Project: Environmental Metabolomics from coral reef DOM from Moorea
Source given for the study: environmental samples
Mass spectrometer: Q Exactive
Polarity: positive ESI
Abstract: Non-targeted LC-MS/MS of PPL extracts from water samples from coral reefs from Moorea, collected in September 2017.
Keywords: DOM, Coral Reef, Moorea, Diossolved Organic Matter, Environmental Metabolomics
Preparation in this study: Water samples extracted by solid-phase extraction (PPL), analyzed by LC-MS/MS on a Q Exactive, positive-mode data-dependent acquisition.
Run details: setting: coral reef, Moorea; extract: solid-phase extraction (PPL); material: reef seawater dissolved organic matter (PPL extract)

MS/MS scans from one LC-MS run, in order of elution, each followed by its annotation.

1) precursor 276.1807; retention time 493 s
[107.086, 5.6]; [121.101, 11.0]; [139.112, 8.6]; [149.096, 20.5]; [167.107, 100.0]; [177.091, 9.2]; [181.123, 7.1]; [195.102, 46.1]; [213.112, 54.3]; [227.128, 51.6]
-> The ion is C13H26NO5+. (p = 1.00).
Peaks: 107.086: C8H11+ (C5H15NO5 lost); 121.101: C9H13+ (C4H13NO5 lost); 139.112: C9H15O+ (C4H11NO4 lost); 149.096: C10H13O+ (C3H13NO4 lost); 167.107: C10H15O2+ (C3H11NO3 lost); 177.091: C11H13O2+ (C2H13NO3 lost); 181.123: C11H17O2+ (C2H9NO3 lost); 195.102: C11H15O3+ (C2H11NO2 lost); 213.112: C11H17O4+ (C2H9NO lost); 227.128: C12H19O4+ (CH7NO lost)

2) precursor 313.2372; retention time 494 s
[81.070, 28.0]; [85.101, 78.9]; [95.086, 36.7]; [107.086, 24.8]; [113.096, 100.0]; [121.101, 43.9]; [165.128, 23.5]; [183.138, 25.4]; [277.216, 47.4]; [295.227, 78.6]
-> The ion is C18H33O4+. (p = 0.99).
Peaks: 81.070: C6H9+; 85.101: C6H13+; 95.086: C7H11+; 107.086: C8H11+; 113.096: C7H13O+; 121.101: C9H13+ (C9H20O4 lost); 165.128: C11H17O+ (C7H16O3 lost); 183.138: C11H19O2+ (C7H14O2 lost); 277.216: C18H29O2+ (2 H2O lost); 295.227: C18H31O3+ (H2O lost)

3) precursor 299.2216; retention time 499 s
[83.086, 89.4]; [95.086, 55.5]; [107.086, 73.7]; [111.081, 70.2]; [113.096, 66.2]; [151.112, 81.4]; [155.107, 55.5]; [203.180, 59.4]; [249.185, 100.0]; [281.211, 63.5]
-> Likely formula C17H30O4 ([M+H]+, ion C17H31O4+). (p = 0.87).
Peaks: 83.086: C6H11+; 95.086: C7H11+; 107.086: C8H11+ (C9H20O4 lost); 111.081: C7H11O+ (C10H20O3 lost); 113.096: C7H13O+ (C10H18O3 lost); 151.112: C10H15O+ (C7H16O3 lost); 155.107: C9H15O2+ (C8H16O2 lost); 203.180: C15H23+ (C2H8O4 lost); 249.185: C16H25O2+ (CH6O2 lost); 281.211: C17H29O3+ (H2O lost)

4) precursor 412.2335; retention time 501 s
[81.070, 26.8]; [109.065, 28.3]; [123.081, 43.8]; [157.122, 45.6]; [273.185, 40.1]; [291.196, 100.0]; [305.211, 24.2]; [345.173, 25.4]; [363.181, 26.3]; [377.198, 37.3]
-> Likely formula C21H30O7 ([M+NH4]+, ion C21H34NO7+). (p = 0.94).
Peaks: 81.070: C6H9+; 109.065: C7H9O+; 123.081: C8H11O+; 157.122: C9H17O2+; 273.185: C18H25O2+ (C3H9NO5 lost); 291.196: C18H27O3+ (C3H7NO4 lost); 305.211: C19H29O3+ (C2H5NO4 lost); 363.181: C20H27O6+ (CH7NO lost)

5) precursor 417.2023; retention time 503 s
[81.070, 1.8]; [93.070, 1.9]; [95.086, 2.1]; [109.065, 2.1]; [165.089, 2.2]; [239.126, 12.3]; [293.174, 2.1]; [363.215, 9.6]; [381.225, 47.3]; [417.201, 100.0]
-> No confident match or formula.

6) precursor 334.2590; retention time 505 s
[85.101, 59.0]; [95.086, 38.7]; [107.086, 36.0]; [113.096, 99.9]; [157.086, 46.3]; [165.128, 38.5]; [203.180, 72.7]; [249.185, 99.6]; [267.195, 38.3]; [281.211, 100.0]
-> Likely formula C17H32O5 ([M+NH4]+, ion C17H36NO5+). (p = 0.90).
Peaks: 85.101: C6H13+; 95.086: C7H11+; 107.086: C8H11+; 113.096: C7H13O+; 157.086: C8H13O3+ (C9H23NO2 lost); 165.128: C11H17O+ (C6H19NO4 lost); 203.180: C15H23+ (C2H13NO5 lost); 249.185: C16H25O2+ (CH11NO3 lost); 267.195: C16H27O3+ (CH9NO2 lost); 281.211: C17H29O3+ (2 H2O + NH3 lost)

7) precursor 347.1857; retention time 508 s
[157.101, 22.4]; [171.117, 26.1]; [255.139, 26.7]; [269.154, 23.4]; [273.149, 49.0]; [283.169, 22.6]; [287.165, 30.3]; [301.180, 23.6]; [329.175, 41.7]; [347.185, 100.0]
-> The ion is C20H27O5+. (p = 1.00).
Peaks: 157.101: C12H13+ (C8H14O5 lost); 171.117: C13H15+ (C7H12O5 lost); 255.139: C17H19O2+ (C3H8O3 lost); 269.154: C18H21O2+ (C2H6O3 lost); 273.149: C17H21O3+ (C3H6O2 lost); 283.169: C19H23O2+ (CH2O2 + H2O lost); 287.165: C18H23O3+ (C2H4O2 lost); 301.180: C19H25O3+ (CH2O2 lost); 329.175: C20H25O4+ (H2O lost); 347.185: C20H27O5+ precursor

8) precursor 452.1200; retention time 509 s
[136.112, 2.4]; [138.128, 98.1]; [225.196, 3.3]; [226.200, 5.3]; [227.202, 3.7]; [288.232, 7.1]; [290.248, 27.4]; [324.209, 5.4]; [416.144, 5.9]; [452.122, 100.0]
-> Unassigned.

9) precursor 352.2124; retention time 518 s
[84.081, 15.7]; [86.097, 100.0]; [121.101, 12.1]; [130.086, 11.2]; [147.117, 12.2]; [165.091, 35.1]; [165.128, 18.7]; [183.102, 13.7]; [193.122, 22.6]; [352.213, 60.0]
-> The ion is C19H30NO5+. (p = 1.00).
Peaks: 84.081: C5H10N+; 86.097: C5H12N+; 121.101: C9H13+; 130.086: C6H12NO2+; 147.117: C11H15+; 165.091: C10H13O2+ (C9H17NO3 lost); 165.128: C11H17O+ (C8H13NO4 lost); 183.102: C10H15O3+ (C9H15NO2 lost); 193.122: C12H17O2+ (C7H13NO3 lost); 352.213: C19H30NO5+ precursor

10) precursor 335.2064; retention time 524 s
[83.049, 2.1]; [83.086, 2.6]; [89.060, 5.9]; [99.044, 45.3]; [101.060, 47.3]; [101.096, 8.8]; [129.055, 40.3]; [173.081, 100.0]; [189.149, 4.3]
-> Likely formula C16H30O7 ([M+H]+, ion C16H31O7+). (p = 0.99).
Chance of each structure for C16H30O7 [M+H]+: 15% CCCCOCCOCCOCCOC(=O)CCCC(=O)OC (in silico); 85% none of these
Peaks: 89.060: C4H9O2+; 99.044: C5H7O2+; 101.060: C5H9O2+; 101.096: C6H13O+; 129.055: C6H9O3+; 173.081: C8H13O4+ (C8H18O3 lost); 189.149: C10H21O3+ (C6H10O4 lost)

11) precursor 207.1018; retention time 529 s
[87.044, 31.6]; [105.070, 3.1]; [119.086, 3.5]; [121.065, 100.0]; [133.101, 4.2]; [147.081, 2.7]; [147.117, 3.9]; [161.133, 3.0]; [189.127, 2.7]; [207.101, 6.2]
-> The ion is C12H15O3+. (p = 1.00).
Peaks: 87.044: C4H7O2+ (C8H8O lost); 121.065: C8H9O+ (C4H6O2 lost); 133.101: C10H13+ (C2H2O3 lost); 207.101: C12H15O3+ precursor

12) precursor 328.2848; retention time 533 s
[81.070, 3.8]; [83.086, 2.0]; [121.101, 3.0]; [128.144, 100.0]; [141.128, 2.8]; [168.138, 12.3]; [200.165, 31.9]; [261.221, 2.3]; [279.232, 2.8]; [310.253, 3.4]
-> Likely formula C19H37NO3 ([M+H]+, ion C19H38NO3+). (p = 0.87).
Peaks: 128.144: C8H18N+; 168.138: C10H18NO+ (C9H20O2 lost); 200.165: C11H22NO2+ (C8H16O lost)

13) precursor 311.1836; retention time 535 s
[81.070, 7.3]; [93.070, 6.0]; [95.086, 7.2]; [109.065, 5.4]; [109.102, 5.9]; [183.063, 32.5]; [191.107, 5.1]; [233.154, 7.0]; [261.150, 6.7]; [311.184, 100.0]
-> Likely formula C15H28O5 ([M+Na]+, ion C15H28NaO5+). This ion alone may not settle the call. (p = 0.91).
Peaks: 81.070: C6H9+; 93.070: C7H9+; 95.086: C7H11+; 109.065: C7H9O+; 109.102: C8H13+; 183.063: C7H12NaO4+ (C8H16O lost); 191.107: C12H15O2+ (C3H13NaO3 lost); 233.154: C15H21O2+ (H7NaO3 lost); 311.184: C15H28NaO5+ precursor

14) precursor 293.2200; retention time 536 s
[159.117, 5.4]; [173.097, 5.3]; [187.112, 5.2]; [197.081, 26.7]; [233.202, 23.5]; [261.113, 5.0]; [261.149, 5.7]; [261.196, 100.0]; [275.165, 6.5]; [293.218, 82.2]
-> No confident match or formula.

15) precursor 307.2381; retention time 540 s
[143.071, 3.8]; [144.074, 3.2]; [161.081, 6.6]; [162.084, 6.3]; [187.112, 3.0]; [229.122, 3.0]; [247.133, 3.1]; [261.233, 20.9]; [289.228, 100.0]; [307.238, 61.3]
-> The ion is C18H31N2O2+. (p = 0.99).
Peaks: 261.233: C17H29N2+ (CH2O2 lost); 289.228: C18H29N2O+ (H2O lost); 307.238: C18H31N2O2+ precursor

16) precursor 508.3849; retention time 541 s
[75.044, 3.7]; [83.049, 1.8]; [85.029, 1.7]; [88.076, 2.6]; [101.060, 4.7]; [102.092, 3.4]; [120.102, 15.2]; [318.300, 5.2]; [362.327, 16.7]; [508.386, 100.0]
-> The ion is best explained as C26H54NO8+.
Peaks: 75.044: C3H7O2+; 83.049: C5H7O+; 85.029: C4H5O2+; 101.060: C5H9O2+; 318.300: C18H40NO3+ (C8H14O5 lost); 362.327: C20H44NO4+ (C6H10O4 lost); 508.386: C26H54NO8+ precursor

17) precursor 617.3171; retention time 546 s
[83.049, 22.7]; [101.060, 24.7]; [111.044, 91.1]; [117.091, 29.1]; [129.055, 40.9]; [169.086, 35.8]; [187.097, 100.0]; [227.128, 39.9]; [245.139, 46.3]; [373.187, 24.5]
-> The ion is C30H49O13+. (p = 0.97).
Peaks: 83.049: C5H7O+; 101.060: C5H9O2+; 111.044: C6H7O2+; 117.091: C6H13O2+; 129.055: C6H9O3+; 169.086: C9H13O3+; 187.097: C9H15O4+; 227.128: C12H19O4+; 245.139: C12H21O5+; 373.187: C18H29O8+

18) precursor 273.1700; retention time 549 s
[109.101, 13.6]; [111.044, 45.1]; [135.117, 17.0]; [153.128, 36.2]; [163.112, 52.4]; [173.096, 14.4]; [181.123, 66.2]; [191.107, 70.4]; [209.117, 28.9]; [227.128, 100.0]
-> The ion is C14H25O5+. (p = 1.00).
Peaks: 109.101: C8H13+ (C6H12O5 lost); 111.044: C6H7O2+ (C8H18O3 lost); 135.117: C10H15+ (C4H10O5 lost); 153.128: C10H17O+ (C4H8O4 lost); 163.112: C11H15O+ (C3H10O4 lost); 173.096: C12H13O+ (C2H12O4 lost); 181.123: C11H17O2+ (C3H8O3 lost); 191.107: C12H15O2+ (C2H10O3 lost); 209.117: C12H17O3+ (C2H8O2 lost); 227.128: C12H19O4+ (C2H6O lost)

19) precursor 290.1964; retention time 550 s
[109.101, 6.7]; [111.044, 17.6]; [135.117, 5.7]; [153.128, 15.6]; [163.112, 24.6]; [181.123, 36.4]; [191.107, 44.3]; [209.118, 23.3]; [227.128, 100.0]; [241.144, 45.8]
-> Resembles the [M+NH4]+ spectrum of 4-Oxododecanedioic acid (O=C(O)CCCCCCCC(=O)CCC(=O)O, m/z 262.1649); the precursor differs by +C2H4. Formula C14H24O5, [M+NH4]+. The formula is firmer than the structure.
Peaks: 109.101: C8H13+ (C6H15NO5 lost); 111.044: C6H7O2+ (C8H21NO3 lost); 135.117: C10H15+ (C4H13NO5 lost); 153.128: C10H17O+ (C4H11NO4 lost); 163.112: C11H15O+ (C3H13NO4 lost); 181.123: C11H17O2+ (C3H11NO3 lost); 191.107: C12H15O2+ (C2H13NO3 lost); 209.118: C12H17O3+ (C2H11NO2 lost); 227.128: C12H19O4+ (C2H9NO lost)

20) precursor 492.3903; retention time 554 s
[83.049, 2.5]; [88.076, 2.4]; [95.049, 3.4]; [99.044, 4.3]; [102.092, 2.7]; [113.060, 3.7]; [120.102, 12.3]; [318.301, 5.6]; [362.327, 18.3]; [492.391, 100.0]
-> The ion is C26H54NO7+. (p = 0.99).
Peaks: 83.049: C5H7O+; 88.076: C4H10NO+; 95.049: C6H7O+; 99.044: C5H7O2+; 102.092: C5H12NO+; 113.060: C6H9O2+; 120.102: C5H14NO2+; 318.301: C18H40NO3+ (C8H14O4 lost); 362.327: C20H44NO4+ (C6H10O3 lost); 492.391: C26H54NO7+ precursor
